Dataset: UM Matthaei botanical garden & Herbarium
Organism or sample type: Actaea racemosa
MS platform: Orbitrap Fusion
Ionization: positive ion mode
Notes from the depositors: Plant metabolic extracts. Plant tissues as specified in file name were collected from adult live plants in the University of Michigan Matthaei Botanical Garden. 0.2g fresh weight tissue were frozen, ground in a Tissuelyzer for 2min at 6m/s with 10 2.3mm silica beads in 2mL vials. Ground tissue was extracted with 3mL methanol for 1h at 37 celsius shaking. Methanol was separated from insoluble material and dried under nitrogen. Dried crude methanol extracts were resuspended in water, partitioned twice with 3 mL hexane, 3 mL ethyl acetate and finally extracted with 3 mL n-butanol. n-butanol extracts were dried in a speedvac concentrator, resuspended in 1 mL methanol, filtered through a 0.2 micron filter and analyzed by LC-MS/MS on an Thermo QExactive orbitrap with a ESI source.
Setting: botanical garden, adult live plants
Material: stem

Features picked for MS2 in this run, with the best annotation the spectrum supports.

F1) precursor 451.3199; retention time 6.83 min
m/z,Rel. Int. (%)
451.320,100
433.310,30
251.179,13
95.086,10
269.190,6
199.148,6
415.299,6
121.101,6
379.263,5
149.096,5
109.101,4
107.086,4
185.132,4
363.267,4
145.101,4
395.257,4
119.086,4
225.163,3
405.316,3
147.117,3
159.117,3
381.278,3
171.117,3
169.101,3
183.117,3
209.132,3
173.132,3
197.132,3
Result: Ion formula C30H43O3+; adduct and structure open.
Peak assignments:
95.086 C7H11+
107.086 C8H11+
109.101 C8H13+
119.086 C9H11+
145.101 C11H13+
147.117 C11H15+
149.096 C10H13O+
159.117 C12H15+
169.101 C13H13+
171.117 C13H15+
173.132 C13H17+
183.117 C14H15+
185.132 C14H17+
197.132 C15H17+
199.148 C15H19+
209.132 C16H17+
225.163 C17H21+
251.179 C19H23+
269.190 C19H25O+ (loss of C11H18O2)
363.267 C26H35O+ (loss of C4H8O2)
379.263 C26H35O2+ (loss of C4H8O)
381.278 C26H37O2+ (loss of C4H6O)
395.257 C26H35O3+ (loss of C4H8)
405.316 C29H41O+ (loss of CH2O2)
415.299 C30H39O+ (loss of 2 H2O)
433.310 C30H41O2+ (loss of H2O)
451.320 C30H43O3+ precursor

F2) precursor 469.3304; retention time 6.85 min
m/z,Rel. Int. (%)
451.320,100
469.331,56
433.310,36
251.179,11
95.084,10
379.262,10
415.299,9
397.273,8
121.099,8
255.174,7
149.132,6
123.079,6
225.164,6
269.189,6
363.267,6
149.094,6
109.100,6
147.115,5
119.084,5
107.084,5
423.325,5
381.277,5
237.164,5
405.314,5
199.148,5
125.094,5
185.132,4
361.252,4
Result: Ion formula C30H45O4+; adduct and structure open.
Peak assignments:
149.132 C11H17+
185.132 C14H17+
199.148 C15H19+
225.164 C17H21+
237.164 C18H21+
251.179 C19H23+
255.174 C18H23O+
269.189 C19H25O+
363.267 C26H35O+ (loss of C4H10O3)
379.262 C26H35O2+ (loss of C4H10O2)
381.277 C26H37O2+ (loss of C4H8O2)
397.273 C26H37O3+ (loss of C4H8O)
405.314 C29H41O+ (loss of CH2O2 + H2O)
415.299 C30H39O+ (loss of 3 H2O)
423.325 C29H43O2+ (loss of CH2O2)
433.310 C30H41O2+ (loss of 2 H2O)
451.320 C30H43O3+ (loss of H2O)
469.331 C30H45O4+ precursor

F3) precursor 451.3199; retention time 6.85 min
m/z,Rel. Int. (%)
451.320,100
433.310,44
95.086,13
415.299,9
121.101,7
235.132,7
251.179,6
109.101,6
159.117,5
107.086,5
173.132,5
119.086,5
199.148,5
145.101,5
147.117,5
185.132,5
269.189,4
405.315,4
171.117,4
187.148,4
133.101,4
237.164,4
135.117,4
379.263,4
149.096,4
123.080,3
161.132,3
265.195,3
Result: Ion formula C30H43O3+; adduct and structure open.
Peak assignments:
95.086 C7H11+
107.086 C8H11+
109.101 C8H13+
119.086 C9H11+
123.080 C8H11O+
133.101 C10H13+
135.117 C10H15+
145.101 C11H13+
147.117 C11H15+
149.096 C10H13O+
159.117 C12H15+
161.132 C12H17+
171.117 C13H15+
173.132 C13H17+
185.132 C14H17+
187.148 C14H19+
199.148 C15H19+
237.164 C18H21+
251.179 C19H23+
265.195 C20H25+ (loss of C10H18O3)
269.189 C19H25O+ (loss of C11H18O2)
379.263 C26H35O2+ (loss of C4H8O)
405.315 C29H41O+ (loss of CH2O2)
415.299 C30H39O+ (loss of 2 H2O)
433.310 C30H41O2+ (loss of H2O)
451.320 C30H43O3+ precursor

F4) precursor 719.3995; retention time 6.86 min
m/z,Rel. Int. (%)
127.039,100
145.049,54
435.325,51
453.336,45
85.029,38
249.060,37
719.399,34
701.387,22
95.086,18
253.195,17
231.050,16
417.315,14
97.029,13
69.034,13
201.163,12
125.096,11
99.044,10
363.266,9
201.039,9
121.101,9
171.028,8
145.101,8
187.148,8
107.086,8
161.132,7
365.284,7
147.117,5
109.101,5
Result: Ion formula C39H59O12+; adduct and structure open.
Peak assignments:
69.034 C4H5O+
85.029 C4H5O2+
95.086 C7H11+
97.029 C5H5O2+
99.044 C5H7O2+
107.086 C8H11+
109.101 C8H13+
127.039 C6H7O3+
145.049 C6H9O4+
145.101 C11H13+
147.117 C11H15+
161.132 C12H17+
171.028 C7H7O5+
187.148 C14H19+
201.039 C8H9O6+
201.163 C15H21+
231.050 C9H11O7+
249.060 C9H13O8+
253.195 C19H25+
365.284 C26H37O+
417.315 C30H41O+
435.325 C30H43O2+
453.336 C30H45O3+
701.387 C39H57O11+ (loss of H2O)
719.399 C39H59O12+ precursor

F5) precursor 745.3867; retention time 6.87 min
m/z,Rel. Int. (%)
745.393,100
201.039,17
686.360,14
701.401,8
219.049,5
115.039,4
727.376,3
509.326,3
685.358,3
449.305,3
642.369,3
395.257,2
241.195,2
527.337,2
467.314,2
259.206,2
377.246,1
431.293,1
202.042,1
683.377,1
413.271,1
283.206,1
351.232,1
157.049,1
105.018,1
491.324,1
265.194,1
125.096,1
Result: C41H51F2N6O5+ fits the precursor and fragments; [M+H]+ of C41H50F2N6O5. Structure not assigned.
Peak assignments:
105.018 C3H5O4+
115.039 C5H7O3+
157.049 C7H9O4+
219.049 C12H7F2NO+•
685.358 C40H47F2N4O4+ (loss of CH4N2O)
686.360 C38H47FN6O5+•
701.401 C40H51F2N6O3+ (loss of CO2)
727.376 C41H49F2N6O4+ (loss of H2O)
745.393 C41H51F2N6O5+ precursor

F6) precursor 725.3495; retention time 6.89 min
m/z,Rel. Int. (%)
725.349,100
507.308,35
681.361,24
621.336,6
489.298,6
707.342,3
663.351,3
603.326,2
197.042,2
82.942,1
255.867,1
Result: Likely formula C38H54O12 ([M+Na]+, ion C38H54NaO12+). Likely class: Steroids and steroid derivatives.
Peak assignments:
197.042 C7H10NaO5+
663.351 C37H52NaO9+ (loss of CH2O3)
681.361 C37H54NaO10+ (loss of CO2)
707.342 C38H52NaO11+ (loss of H2O)
725.349 C38H54NaO12+ precursor

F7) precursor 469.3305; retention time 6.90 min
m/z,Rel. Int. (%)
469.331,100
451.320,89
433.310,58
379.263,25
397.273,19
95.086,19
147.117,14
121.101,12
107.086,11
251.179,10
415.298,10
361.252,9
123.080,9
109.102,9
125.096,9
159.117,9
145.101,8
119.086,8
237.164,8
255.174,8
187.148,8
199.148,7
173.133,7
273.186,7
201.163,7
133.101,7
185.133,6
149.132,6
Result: Ion formula C30H45O4+; adduct and structure open.
Peak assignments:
95.086 C7H11+
107.086 C8H11+
109.102 C8H13+
119.086 C9H11+
123.080 C8H11O+
133.101 C10H13+
145.101 C11H13+
147.117 C11H15+
149.132 C11H17+
159.117 C12H15+
173.133 C13H17+
185.133 C14H17+
187.148 C14H19+
199.148 C15H19+
201.163 C15H21+
237.164 C18H21+
251.179 C19H23+
255.174 C18H23O+
273.186 C18H25O2+ (loss of C12H20O2)
379.263 C26H35O2+ (loss of C4H10O2)
397.273 C26H37O3+ (loss of C4H8O)
415.298 C30H39O+ (loss of 3 H2O)
433.310 C30H41O2+ (loss of 2 H2O)
451.320 C30H43O3+ (loss of H2O)
469.331 C30H45O4+ precursor

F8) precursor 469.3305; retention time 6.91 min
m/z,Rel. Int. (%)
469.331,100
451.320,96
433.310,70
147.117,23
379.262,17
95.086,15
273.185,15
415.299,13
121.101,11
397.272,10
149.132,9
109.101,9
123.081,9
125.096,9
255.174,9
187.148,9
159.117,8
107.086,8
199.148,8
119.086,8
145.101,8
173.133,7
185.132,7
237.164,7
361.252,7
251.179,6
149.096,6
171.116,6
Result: Ion formula C30H45O4+; adduct and structure open. Likely class: Steroids and steroid derivatives.
Peak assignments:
95.086 C7H11+
107.086 C8H11+
109.101 C8H13+
119.086 C9H11+
123.081 C8H11O+
145.101 C11H13+
147.117 C11H15+
149.096 C10H13O+
149.132 C11H17+
159.117 C12H15+
171.116 C13H15+
173.133 C13H17+
185.132 C14H17+
187.148 C14H19+
199.148 C15H19+
237.164 C18H21+
251.179 C19H23+
255.174 C18H23O+
273.185 C18H25O2+ (loss of C12H20O2)
379.262 C26H35O2+ (loss of C4H10O2)
397.272 C26H37O3+ (loss of C4H8O)
415.299 C30H39O+ (loss of 3 H2O)
433.310 C30H41O2+ (loss of 2 H2O)
451.320 C30H43O3+ (loss of H2O)
469.331 C30H45O4+ precursor

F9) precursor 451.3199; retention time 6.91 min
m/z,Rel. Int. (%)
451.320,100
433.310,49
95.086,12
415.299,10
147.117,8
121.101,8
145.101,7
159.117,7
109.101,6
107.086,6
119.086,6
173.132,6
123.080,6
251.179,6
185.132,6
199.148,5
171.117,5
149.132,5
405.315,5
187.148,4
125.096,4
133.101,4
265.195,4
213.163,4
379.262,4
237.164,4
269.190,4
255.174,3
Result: Ion formula C30H43O3+; adduct and structure open.
Peak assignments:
95.086 C7H11+
107.086 C8H11+
109.101 C8H13+
119.086 C9H11+
123.080 C8H11O+
133.101 C10H13+
145.101 C11H13+
147.117 C11H15+
149.132 C11H17+
159.117 C12H15+
171.117 C13H15+
173.132 C13H17+
185.132 C14H17+
187.148 C14H19+
199.148 C15H19+
213.163 C16H21+
237.164 C18H21+
251.179 C19H23+
255.174 C18H23O+ (loss of C12H20O2)
265.195 C20H25+ (loss of C10H18O3)
269.190 C19H25O+ (loss of C11H18O2)
379.262 C26H35O2+ (loss of C4H8O)
405.315 C29H41O+ (loss of CH2O2)
415.299 C30H39O+ (loss of 2 H2O)
433.310 C30H41O2+ (loss of H2O)
451.320 C30H43O3+ precursor

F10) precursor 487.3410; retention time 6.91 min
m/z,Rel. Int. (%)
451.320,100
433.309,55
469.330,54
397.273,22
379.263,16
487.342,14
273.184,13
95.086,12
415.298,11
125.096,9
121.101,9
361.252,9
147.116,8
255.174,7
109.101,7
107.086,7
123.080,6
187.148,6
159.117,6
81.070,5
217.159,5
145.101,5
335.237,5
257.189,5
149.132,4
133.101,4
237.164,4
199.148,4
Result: Ion formula C30H47O5+; adduct and structure open. Likely class: Steroids and steroid derivatives.
Peak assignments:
81.070 C6H9+
95.086 C7H11+
107.086 C8H11+
109.101 C8H13+
123.080 C8H11O+
133.101 C10H13+
145.101 C11H13+
147.116 C11H15+
149.132 C11H17+
159.117 C12H15+
187.148 C14H19+
199.148 C15H19+
217.159 C15H21O+
237.164 C18H21+
255.174 C18H23O+
257.189 C18H25O+
273.184 C18H25O2+
397.273 C26H37O3+ (loss of C4H10O2)
415.298 C30H39O+ (loss of H8O4)
433.309 C30H41O2+ (loss of 3 H2O)
451.320 C30H43O3+ (loss of 2 H2O)
469.330 C30H45O4+ (loss of H2O)
487.342 C30H47O5+ precursor

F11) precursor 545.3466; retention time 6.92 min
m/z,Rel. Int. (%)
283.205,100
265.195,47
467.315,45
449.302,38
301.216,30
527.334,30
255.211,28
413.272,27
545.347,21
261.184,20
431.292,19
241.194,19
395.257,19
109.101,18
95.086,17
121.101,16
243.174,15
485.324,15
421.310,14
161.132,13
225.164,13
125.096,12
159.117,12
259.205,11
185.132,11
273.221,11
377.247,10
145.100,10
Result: Ion formula C32H49O7+; adduct and structure open.
Peak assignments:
95.086 C7H11+
109.101 C8H13+
145.100 C11H13+
159.117 C12H15+
161.132 C12H17+
185.132 C14H17+
225.164 C17H21+
241.194 C18H25+
243.174 C17H23O+
255.211 C19H27+
259.205 C18H27O+
265.195 C20H25+
273.221 C19H29O+
283.205 C20H27O+
301.216 C20H29O2+
395.257 C26H35O3+ (loss of C6H14O4)
421.310 C29H41O2+ (loss of C3H8O5)
467.315 C30H43O4+ (loss of C2H6O3)
485.324 C30H45O5+ (loss of C2H4O2)
545.347 C32H49O7+ precursor

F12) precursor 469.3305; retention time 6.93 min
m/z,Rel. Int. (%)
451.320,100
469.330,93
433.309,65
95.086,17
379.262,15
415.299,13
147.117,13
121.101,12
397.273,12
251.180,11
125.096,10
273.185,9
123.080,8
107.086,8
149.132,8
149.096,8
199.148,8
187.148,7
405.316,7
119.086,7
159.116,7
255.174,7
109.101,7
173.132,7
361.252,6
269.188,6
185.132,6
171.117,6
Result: Ion formula C30H45O4+; adduct and structure open. Likely class: Steroids and steroid derivatives.
Peak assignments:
95.086 C7H11+
107.086 C8H11+
109.101 C8H13+
119.086 C9H11+
123.080 C8H11O+
147.117 C11H15+
149.096 C10H13O+
149.132 C11H17+
159.116 C12H15+
171.117 C13H15+
173.132 C13H17+
185.132 C14H17+
187.148 C14H19+
199.148 C15H19+
251.180 C19H23+
255.174 C18H23O+
273.185 C18H25O2+ (loss of C12H20O2)
379.262 C26H35O2+ (loss of C4H10O2)
397.273 C26H37O3+ (loss of C4H8O)
405.316 C29H41O+ (loss of CH2O2 + H2O)
415.299 C30H39O+ (loss of 3 H2O)
433.309 C30H41O2+ (loss of 2 H2O)
451.320 C30H43O3+ (loss of H2O)
469.330 C30H45O4+ precursor
